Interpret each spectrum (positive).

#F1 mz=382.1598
72.0807 | 11.6 "C4H10N+"
74.0599 | 20.4 "C3H8NO+"
84.0444 | 11.1 "C4H6NO+"
86.0963 | 16.3 "C5H12N+"
119.0488 | 7.0 "C8H7O+"
120.0805 | 100.0 "C8H10N+"
136.0754 | 47.6 "C8H10NO+"
166.0860 | 6.5 "C9H12NO2+"
176.1064 | 15.5 "C11H14NO+"
196.0962 | 7.6 "C10H14NO3+"
217.0812 | 7.6 "C8H13N2O5+"
221.1279 | 13.5 "C12H17N2O2+"
235.0917 | 9.1 "C8H15N2O6+"
249.1222 | 15.4 "C13H17N2O3+"
Likely formula C17H23N3O7 ([M+H]+, ion C17H24N3O7+). RT 90 s.

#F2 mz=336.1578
56.0497 | 22.1 "C3H6N+"
70.0650 | 21.3 "C4H8N+"
72.0807 | 100.0 "C4H10N+"
74.0599 | 28.4 "C3H8NO+"
84.0441 | 19.4 "C4H6NO+"
86.0963 | 65.9 "C5H12N+"
104.0527 | 34.1 "C4H10NS+"
110.0711 | 20.0 "C5H8N3+"
120.0806 | 35.9 "C8H10N+"
150.0580 | 30.9 "C5H12NO2S+"
159.1126 | 39.5 "C7H15N2O2+"
164.0735 | 34.2 "C6H14NO2S+"
187.1073 | 33.0 "C8H15N2O3+"
237.0892 | 30.6 "C8H17N2O4S+"
Likely formula C13H25N3O5S ([M+H]+, ion C13H26N3O5S+). RT 105 s.
Ranked candidates for C13H25N3O5S [M+H]+: Val-Ser-Met, CSCCC(NC(=O)C(CO)NC(=O)C(N)C(C)C)C(=O)O: 0.49; other: 0.51

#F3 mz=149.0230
65.0386 | 20.0 "C5H5+"
84.9595 | 3.4
91.0541 | 4.4
93.0332 | 6.1 "C6H5O+"
93.0699 | 5.1
103.0540 | 8.0
107.0487 | 5.0
111.0441 | 3.9
121.0283 | 35.4 "C7H5O2+"
121.0394 | 8.7
121.0647 | 11.3
121.9659 | 4.2
131.0491 | 4.3
149.0232 | 100.0 "C8H5O3+ precursor"
The ion is C8H5O3+. RT 125 s.

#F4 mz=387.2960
70.0650 | 17.8 "C4H8N+"
72.0806 | 28.1 "C4H10N+"
84.0442 | 7.7 "C4H6NO+"
84.0806 | 90.0 "C5H10N+"
86.0961 | 74.7 "C5H12N+"
110.0710 | 6.2 "C5H8N3+"
120.0804 | 6.6 "C8H10N+"
129.1018 | 100.0 "C6H13N2O+"
144.0652 | 5.7 "C6H10NO3+"
161.0916 | 8.3 "C6H13N2O3+"
203.1384 | 5.5 "C9H19N2O3+"
242.1856 | 18.2 "C12H24N3O2+"
274.2123 | 5.1 "C13H28N3O3+"
387.2962 | 24.1 "C19H39N4O4+ precursor"
Likely formula C19H38N4O4 ([M+H]+, ion C19H39N4O4+). RT 142 s.

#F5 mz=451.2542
70.0650 | 6.1 "C4H8N+"
72.0806 | 4.5 "C4H10N+"
74.0598 | 6.6 "C3H8NO+"
86.0962 | 100.0 "C5H12N+"
120.0804 | 84.4 "C8H10N+"
176.1065 | 24.0 "C11H14NO+"
186.0909 | 5.0 "C12H12NO+"
187.1436 | 12.1 "C9H19N2O2+"
203.1384 | 42.1 "C9H19N2O3+"
215.1383 | 4.3 "C10H19N2O3+"
221.1278 | 12.9 "C12H17N2O2+"
231.1122 | 19.5 "C13H15N2O2+"
249.1226 | 12.8 "C13H17N2O3+"
344.1958 | 14.3 "C19H26N3O3+"
Likely formula C22H34N4O6 ([M+H]+, ion C22H35N4O6+). RT 146 s.
Ranked candidates for C22H34N4O6 [M+H]+: CC(C)CC(NC(=O)C(NC(=O)C(N)Cc1ccccc1)C(C)O)C(=O)NC(C)C(=O)O (in silico): 0.13; other: 0.87

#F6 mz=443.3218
55.0544 | 7.1 "C4H7+"
70.0650 | 28.9 "C4H8N+"
72.0806 | 100.0 "C4H10N+"
84.0805 | 8.3 "C5H10N+"
86.0962 | 98.5 "C5H12N+"
120.0805 | 16.6 "C8H10N+"
121.0839 | 6.5
129.1019 | 5.4 "C6H13N2O+"
136.0754 | 9.8 "C8H10NO+"
171.1487 | 5.0 "C9H19N2O+"
185.1643 | 32.4 "C10H21N2O+"
213.1592 | 32.8 "C11H21N2O2+"
231.1697 | 34.3 "C11H23N2O3+"
312.2274 | 9.2 "C16H30N3O3+"
Likely formula C22H42N4O5 ([M+H]+, ion C22H43N4O5+). Class: Polypeptides. RT 148 s.

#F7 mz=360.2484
56.0496 | 3.7
72.0806 | 3.9
74.0598 | 18.7 "C3H8NO+"
86.0961 | 100.0 "C5H12N+"
101.0707 | 3.7
142.1223 | 13.7 "C8H16NO+"
146.1171 | 41.3 "C7H16NO2+"
152.1066 | 5.5 "C9H14NO+"
169.1330 | 4.2 "C9H17N2O+"
187.1436 | 36.2 "C9H19N2O2+"
197.1279 | 4.6 "C10H17N2O2+"
215.1384 | 33.3 "C10H19N2O3+"
247.1645 | 15.1 "C11H23N2O4+"
342.2373 | 4.7 "C17H32N3O4+"
Likely formula C17H33N3O5 ([M+H]+, ion C17H34N3O5+). RT 148 s.

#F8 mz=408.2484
70.0650 | 31.4 "C4H8N+"
72.0806 | 36.3 "C4H10N+"
86.0962 | 73.9 "C5H12N+"
91.0540 | 8.6 "C7H7+"
104.0526 | 9.0
120.0805 | 100.0 "C8H10N+"
136.0753 | 92.5 "C8H10NO+"
146.1172 | 37.3 "C7H16NO2+"
180.1014 | 26.0 "C10H14NO2+"
201.1229 | 14.4 "C9H17N2O3+"
235.1081 | 8.6 "C12H15N2O3+"
235.1435 | 42.6 "C13H19N2O2+"
263.1019 | 10.6 "C13H15N2O4+"
263.1381 | 19.8 "C14H19N2O3+"
Likely formula C21H33N3O5 ([M+H]+, ion C21H34N3O5+). RT 149 s.
Ranked candidates for C21H33N3O5 [M+H]+: COC(=O)C(CC(C)C)NC(=O)C(NC(=O)C(N)Cc1ccc(O)cc1)C(C)C (in silico): 0.06; CCC(C)C(NC(=O)C(NC(=O)C(N)Cc1ccc(O)cc1)C(C)C)C(=O)OC (in silico): 0.04; other: 0.90

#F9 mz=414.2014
60.0445 | 4.0 "C2H6NO+"
70.0650 | 14.2 "C4H8N+"
72.0807 | 6.1 "C4H10N+"
84.0806 | 5.5 "C5H10N+"
86.0962 | 15.0 "C5H12N+"
103.0539 | 3.1
120.0805 | 100.0 "C8H10N+"
129.1020 | 3.4
136.0755 | 3.4
162.0909 | 5.3 "C10H12NO+"
180.1015 | 41.4 "C10H14NO2+"
207.1123 | 14.2 "C11H15N2O2+"
235.1071 | 8.1 "C12H15N2O3+"
267.1333 | 10.8 "C13H19N2O4+"
Likely formula C22H27N3O5 ([M+H]+, ion C22H28N3O5+). Class: Polypeptides. RT 150 s.
Ranked candidates for C22H27N3O5 [M+H]+: COC(=O)C(Cc1ccccc1)NC(=O)C(CO)NC(=O)C(N)Cc1ccccc1 (in silico): 0.23; other: 0.77

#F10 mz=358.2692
69.0698 | 3.7
72.0806 | 46.2 "C4H10N+"
86.0961 | 100.0 "C5H12N+"
146.1171 | 22.3 "C7H16NO2+"
185.1643 | 44.0 "C10H21N2O+"
213.1591 | 30.5 "C11H21N2O2+"
245.1853 | 3.1
Likely formula C18H35N3O4 ([M+H]+, ion C18H36N3O4+). RT 150 s.

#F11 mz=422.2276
70.0650 | 6.0 "C4H8N+"
84.0442 | 10.2 "C4H6NO+"
86.0962 | 100.0 "C5H12N+"
91.0539 | 7.2 "C7H7+"
102.0547 | 7.7 "C4H8NO2+"
119.0488 | 6.8 "C8H7O+"
120.0804 | 85.4 "C8H10N+"
136.0753 | 86.3 "C8H10NO+"
146.1171 | 28.9 "C7H16NO2+"
180.1013 | 6.4 "C10H14NO2+"
249.1224 | 18.3 "C13H17N2O3+"
249.1587 | 44.0 "C14H21N2O2+"
277.1171 | 17.7 "C14H17N2O4+"
277.1534 | 16.2 "C15H21N2O3+"
Likely formula C21H31N3O6 ([M+H]+, ion C21H32N3O6+). Class: Polypeptides. RT 150 s.

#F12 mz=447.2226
70.0651 | 22.2 "C4H8N+"
72.0807 | 9.4 "C4H10N+"
86.0962 | 37.0 "C5H12N+"
130.0648 | 63.9 "C9H8N+"
132.0805 | 40.7 "C9H10N+"
142.0649 | 8.7 "C10H8N+"
146.1172 | 15.7 "C7H16NO2+"
159.0913 | 100.0 "C10H11N2+"
160.0753 | 8.6 "C10H10NO+"
170.0596 | 52.1 "C11H8NO+"
202.0858 | 15.3 "C12H12NO2+"
285.0863 | 27.1 "C15H13N2O4+"
302.1129 | 27.5 "C15H16N3O4+"
430.1962 | 14.4 "C22H28N3O6+"
Likely formula C22H30N4O6 ([M+H]+, ion C22H31N4O6+). RT 150 s.
Ranked candidates for C22H30N4O6 [M+H]+: CCC(C)C(NC(=O)C(CC(=O)O)NC(=O)C(N)Cc1c[nH]c2ccccc12)C(=O)OC (in silico): 0.14; COC(=O)C(CC(C)C)NC(=O)C(CC(=O)O)NC(=O)C(N)Cc1c[nH]c2ccccc12 (in silico): 0.07; other: 0.79

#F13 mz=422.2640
69.0698 | 3.5
70.0650 | 3.3
84.0442 | 4.0 "C4H6NO+"
86.0962 | 88.1 "C5H12N+"
91.0540 | 9.0 "C7H7+"
119.0489 | 8.6 "C8H7O+"
120.0805 | 29.0 "C8H10N+"
136.0754 | 100.0 "C8H10NO+"
146.1172 | 21.3 "C7H16NO2+"
249.1227 | 5.2 "C13H17N2O3+"
249.1591 | 54.6 "C14H21N2O2+"
277.1180 | 5.7 "C14H17N2O4+"
277.1537 | 20.9 "C15H21N2O3+"
Likely formula C22H35N3O5 ([M+H]+, ion C22H36N3O5+). RT 151 s.

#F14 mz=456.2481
69.0698 | 6.0 "C5H9+"
70.0651 | 9.9 "C4H8N+"
86.0962 | 77.6 "C5H12N+"
91.0540 | 9.2 "C7H7+"
119.0488 | 9.2 "C8H7O+"
120.0805 | 70.0 "C8H10N+"
136.0754 | 100.0 "C8H10NO+"
180.1015 | 37.8 "C10H14NO2+"
249.1230 | 3.3
249.1592 | 49.7 "C14H21N2O2+"
277.1184 | 3.6
277.1539 | 21.1 "C15H21N2O3+"
343.1641 | 10.0 "C19H23N2O4+"
Likely formula C25H33N3O5 ([M+H]+, ion C25H34N3O5+). RT 151 s.
Ranked candidates for C25H33N3O5 [M+H]+: COC(=O)C(Cc1ccccc1)NC(=O)C(Cc1ccc(O)cc1)NC(=O)C(N)CC(C)C (in silico): 0.12; other: 0.88

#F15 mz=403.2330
86.0962 | 48.7 "C5H12N+"
130.0649 | 72.6 "C9H8N+"
132.0805 | 40.3 "C9H10N+"
146.1172 | 30.3 "C7H16NO2+"
158.0961 | 39.7 "C11H12N+"
159.0913 | 100.0 "C10H11N2+"
170.0596 | 49.4 "C11H8NO+"
185.1070 | 9.6 "C12H13N2+"
213.1018 | 15.7 "C13H13N2O+"
217.1544 | 10.3 "C10H21N2O3+"
230.1283 | 38.2 "C13H16N3O+"
241.0967 | 18.1 "C14H13N2O2+"
258.1232 | 55.7 "C14H16N3O2+"
386.2066 | 11.7 "C21H28N3O4+"
Likely formula C21H30N4O4 ([M+H]+, ion C21H31N4O4+). RT 151 s.
Ranked candidates for C21H30N4O4 [M+H]+: COC(=O)C(CC(C)C)NC(=O)C(C)NC(=O)C(N)Cc1c[nH]c2ccccc12: 0.43; other: 0.57

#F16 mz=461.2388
70.0651 | 21.1 "C4H8N+"
72.0807 | 30.7 "C4H10N+"
86.0962 | 67.9 "C5H12N+"
120.0805 | 100.0 "C8H10N+"
121.0840 | 32.5
130.0649 | 52.5 "C9H8N+"
132.0805 | 30.3 "C9H10N+"
146.1173 | 16.0 "C7H16NO2+"
159.0913 | 60.4 "C10H11N2+"
170.0597 | 50.6 "C11H8NO+"
170.0960 | 16.8 "C12H12N+"
216.1016 | 27.9 "C13H14NO2+"
288.1336 | 17.7 "C15H18N3O3+"
316.1284 | 37.6 "C16H18N3O4+"
Likely formula C23H32N4O6 ([M+H]+, ion C23H33N4O6+). RT 152 s.
Ranked candidates for C23H32N4O6 [M+H]+: CCC(C)C(NC(=O)C(CCC(=O)O)NC(=O)C(N)Cc1c[nH]c2ccccc12)C(=O)OC (in silico): 0.08; COC(=O)C(CC(C)C)NC(=O)C(CCC(=O)O)NC(=O)C(N)Cc1c[nH]c2ccccc12 (in silico): 0.07; other: 0.85

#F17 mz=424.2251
56.0496 | 21.2 "C3H6N+"
61.0107 | 15.7 "C2H5S+"
86.0962 | 56.1 "C5H12N+"
104.0526 | 29.2 "C4H10NS+"
120.0804 | 100.0 "C8H10N+"
158.0960 | 12.3 "C11H12N+"
164.0735 | 13.3 "C6H14NO2S+"
172.1149 | 19.6 "C9H18NS+"
180.1014 | 29.2 "C10H14NO2+"
203.1173 | 22.8 "C12H15N2O+"
217.1363 | 41.7 "C10H21N2OS+"
233.1641 | 14.6 "C14H21N2O+"
245.1310 | 16.8
251.1206 | 21.7 "C13H19N2OS+"
Likely formula C21H33N3O4S ([M+H]+, ion C21H34N3O4S+). RT 153 s.

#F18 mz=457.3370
55.0544 | 7.8 "C4H7+"
70.0651 | 16.6 "C4H8N+"
72.0807 | 90.5 "C4H10N+"
84.0807 | 4.9 "C5H10N+"
86.0962 | 100.0 "C5H12N+"
120.0806 | 14.0 "C8H10N+"
136.0755 | 10.6 "C8H10NO+"
137.0788 | 4.4
146.1173 | 25.0 "C7H16NO2+"
185.1646 | 34.2 "C10H21N2O+"
213.1593 | 42.3 "C11H21N2O2+"
245.1855 | 37.4 "C12H25N2O3+"
259.2015 | 5.9 "C13H27N2O3+"
312.2274 | 13.6 "C16H30N3O3+"
Likely formula C23H44N4O5 ([M+H]+, ion C23H45N4O5+). RT 154 s.

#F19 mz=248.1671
55.0545 | 7.9 "C4H7+"
61.0108 | 21.7 "C2H5S+"
69.0698 | 37.0 "C5H9+"
81.0697 | 7.9 "C6H9+"
83.0852 | 8.7 "C6H11+"
93.0697 | 12.0 "C7H9+"
95.0853 | 12.0 "C7H11+"
97.0646 | 14.4 "C6H9O+"
107.0852 | 12.1 "C8H11+"
135.1166 | 36.3 "C10H15+"
153.1271 | 41.6 "C10H17O+"
171.1375 | 9.9 "C10H19O2+"
230.1384 | 10.3
231.1408 | 100.0 "C12H23O2S+"
The ion is C12H26NO2S+. RT 156 s.

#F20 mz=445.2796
86.0962 | 50.5 "C5H12N+"
130.0648 | 41.4 "C9H8N+"
132.0804 | 25.4 "C9H10N+"
144.0804 | 36.6 "C10H10N+"
145.0756 | 13.3 "C9H9N2+"
146.1171 | 14.0 "C7H16NO2+"
159.0912 | 70.0 "C10H11N2+"
170.0595 | 30.3 "C11H8NO+"
187.0861 | 26.0 "C11H11N2O+"
200.1428 | 22.3 "C14H18N+"
227.1535 | 12.5 "C15H19N2+"
255.1485 | 26.5 "C16H19N2O+"
272.1750 | 100.0 "C16H22N3O+"
300.1698 | 44.3 "C17H22N3O2+"
Likely formula C24H36N4O4 ([M+H]+, ion C24H37N4O4+). RT 157 s.

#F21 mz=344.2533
55.0544 | 7.0 "C4H7+"
70.0651 | 9.3 "C4H8N+"
72.0807 | 100.0 "C4H10N+"
86.0962 | 60.2 "C5H12N+"
120.0805 | 3.3
135.0802 | 9.8 "C9H11O+"
146.1172 | 17.1 "C7H16NO2+"
171.1487 | 29.4 "C9H19N2O+"
177.1271 | 8.8 "C12H17O+"
185.1644 | 22.6 "C10H21N2O+"
199.1437 | 20.4 "C10H19N2O2+"
213.1592 | 14.4 "C11H21N2O2+"
245.1849 | 4.4 "C12H25N2O3+"
Likely formula C17H33N3O4 ([M+H]+, ion C17H34N3O4+). RT 158 s.
Ranked candidates for C17H33N3O4 [M+H]+: CCC(C)C(NC(=O)C(NC(=O)C(N)C(C)C)C(C)C)C(=O)OC (in silico): 0.10; other: 0.90

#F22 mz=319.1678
56.0497 | 26.6 "C3H6N+"
61.0108 | 15.3 "C2H5S+"
67.0541 | 5.3 "C5H7+"
69.0698 | 5.8 "C5H9+"
81.0698 | 6.2 "C6H9+"
86.0962 | 100.0 "C5H12N+"
98.0599 | 10.5 "C5H8NO+"
104.0526 | 35.5 "C4H10NS+"
146.0630 | 14.4 "C6H12NOS+"
146.1172 | 75.8 "C7H16NO2+"
174.0581 | 6.6 "C7H12NO2S+"
181.9794 | 6.9
199.9899 | 4.8
209.1315 | 5.8 "C8H21N2O2S+"
Likely formula C14H26N2O4S ([M+H]+, ion C14H27N2O4S+). RT 158 s.
Ranked candidates for C14H26N2O4S [M+H]+: COC(=O)C(CC(C)C)NC(=O)C(CCSC)NC(C)=O (in silico): 0.20; other: 0.80

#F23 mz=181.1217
79.0541 | 3.9 "C6H7+"
81.0698 | 4.3 "C6H9+"
93.0697 | 11.3 "C7H9+"
95.0854 | 9.4 "C7H11+"
107.0853 | 21.0 "C8H11+"
121.0646 | 2.8 "C8H9O+"
121.0839 | 2.7
121.1009 | 10.9 "C9H13+"
125.0596 | 3.7 "C7H9O2+"
135.1166 | 29.1 "C10H15+"
139.0752 | 4.5 "C8H11O2+"
145.1010 | 7.0 "C11H13+"
163.1114 | 19.1 "C11H15O+"
181.1219 | 100.0 "C11H17O2+ precursor"
[M+H]+, C11H16O2, CC1(C)CCCC2(C)OC(=O)C=C12, Dihydroactinidiolide [level 2]. RT 166 s.

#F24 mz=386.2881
55.0545 | 11.3 "C4H7+"
60.0809 | 11.3 "C3H10N+"
67.0542 | 19.7 "C5H7+"
69.0698 | 8.4 "C5H9+"
81.0697 | 23.0 "C6H9+"
83.0854 | 12.8 "C6H11+"
85.0283 | 32.6 "C4H5O2+"
95.0854 | 53.8 "C7H11+"
97.1009 | 5.3 "C7H13+"
109.1010 | 32.7 "C8H13+"
123.1165 | 5.5 "C9H15+"
144.1014 | 5.3 "C7H14NO2+"
203.0270 | 8.4
386.2894 | 100.0 "C21H40NO5+ precursor"
Level 3: CAR 14:1;O | C21H39NO5 | [M+H]+. Only the carbons, unsaturation and extra oxygens of the chain are known. RT 166 s.

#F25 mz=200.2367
55.0544 | 4.3 "C4H7+"
57.0701 | 28.1 "C4H9+"
69.0698 | 3.2 "C5H9+"
71.0855 | 16.9 "C5H11+"
76.0392 | 3.1
81.0698 | 3.0
84.0442 | 3.3
84.0808 | 2.4
85.1010 | 7.5 "C6H13+"
95.0853 | 3.3
97.1010 | 2.4 "C7H13+"
128.9505 | 2.6
154.1223 | 2.9
200.2370 | 100.0 "C13H30N+ precursor"
The ion is C13H30N+. RT 167 s.

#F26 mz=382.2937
55.0545 | 11.4 "C4H7+"
60.0810 | 26.1 "C3H10N+"
67.0542 | 22.5 "C5H7+"
69.0699 | 44.8 "C5H9+"
81.0698 | 26.8 "C6H9+"
85.0283 | 100.0 "C4H5O2+"
93.0698 | 10.6 "C7H9+"
95.0854 | 19.9 "C7H11+"
102.0912 | 35.1 "C5H12NO+"
104.1068 | 20.1 "C5H14NO+"
109.1009 | 18.2 "C8H13+"
120.0806 | 13.9 "C8H10N+"
364.3044 | 11.3
382.2940 | 93.3 "C22H40NO4+ precursor"
The ion is C22H40NO4+. RT 169 s.

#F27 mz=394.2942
55.0544 | 5.2 "C4H7+"
60.0809 | 15.9 "C3H10N+"
67.0542 | 8.8 "C5H7+"
69.0698 | 4.9 "C5H9+"
79.0541 | 8.7 "C6H7+"
81.0697 | 10.4 "C6H9+"
85.0282 | 100.0 "C4H5O2+"
86.0962 | 6.7 "C5H12N+"
93.0697 | 11.1 "C7H9+"
95.0853 | 7.6 "C7H11+"
107.0854 | 6.1 "C8H11+"
120.0805 | 11.9 "C8H10N+"
377.2620 | 6.2
394.2941 | 84.1 "C23H40NO4+ precursor"
The ion is C23H40NO4+. RT 170 s.

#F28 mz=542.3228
60.0809 | 7.4 "C3H10N+"
71.0728 | 3.6
86.0962 | 37.1 "C5H12N+"
104.1068 | 11.1 "C5H14NO+"
124.9996 | 23.6
184.0730 | 100.0
542.3232 | 4.0 "C26H50NNaO7P+ precursor"
The ion is C26H50NNaO7P+. This ion alone may not settle the call. RT 173 s.

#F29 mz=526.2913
67.0529 | 20.9
79.0526 | 20.7
81.0683 | 13.8
86.0947 | 13.4
88.0376 | 8.0
91.0525 | 28.1
93.0682 | 17.6
95.0837 | 9.8
105.0680 | 13.8
117.0679 | 7.9
119.0836 | 9.1
131.0835 | 8.3
341.3041 | 12.7 "C21H41O3+"
385.2728 | 100.0 "C25H37O3+"
Level 3: LPE 22:6 | C27H44NO7P | [M+H]+. RT 176 s.

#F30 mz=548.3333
60.0809 | 6.4 "C3H10N+"
86.0962 | 32.0 "C5H12N+"
124.9995 | 21.6 "C2H6O4P+"
184.0729 | 100.0 "C5H15NO4P+"
548.3337 | 3.4 "C27H51NO8P+ precursor"
The ion is C27H51NO8P+. RT 178 s.

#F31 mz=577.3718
69.0699 | 14.1 "C5H9+"
81.0697 | 18.8 "C6H9+"
85.0283 | 10.2 "C4H5O2+"
95.0126 | 21.6 "C5H3O2+"
95.0854 | 16.3 "C7H11+"
97.0646 | 65.9 "C6H9O+"
105.0697 | 11.4 "C8H9+"
109.0646 | 66.1 "C7H9O+"
123.0802 | 11.2 "C8H11O+"
141.0180 | 92.5 "C6H5O4+"
257.1896 | 19.1 "C18H25O+"
365.3195 | 10.2 "C27H41+"
383.3298 | 100.0 "C27H43O+"
401.3404 | 51.9 "C27H45O2+"
Likely formula C33H52O8 ([M+H]+, ion C33H53O8+). Class: Steroids and steroid derivatives. RT 179 s.

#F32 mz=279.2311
55.0544 | 9.7 "C4H7+"
67.0542 | 93.8 "C5H7+"
69.0698 | 10.0 "C5H9+"
79.0541 | 10.3 "C6H7+"
81.0697 | 100.0 "C6H9+"
86.0962 | 16.0
93.0697 | 13.1 "C7H9+"
95.0853 | 84.2 "C7H11+"
109.1010 | 27.3 "C8H13+"
120.0805 | 18.1
123.1165 | 16.0 "C9H15+"
137.1323 | 12.7 "C10H17+"
149.0230 | 12.6
279.2308 | 42.4 "C18H31O2+ precursor"
FA 18:3, C18H30O2, [M+H]+ (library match). RT 181 s.

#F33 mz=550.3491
60.0809 | 5.8 "C3H10N+"
86.0962 | 29.9 "C5H12N+"
124.9996 | 20.7 "C2H6O4P+"
184.0730 | 100.0 "C5H15NO4P+"
550.3491 | 3.6 "C27H53NO8P+ precursor"
The ion is C27H53NO8P+. RT 182 s.

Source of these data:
Species: Mus musculus
Acquired on: Q Exactive
Method: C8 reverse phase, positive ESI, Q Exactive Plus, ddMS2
Material: stomach tissue
Data set: Mice GIMap Stomach Positive
Repository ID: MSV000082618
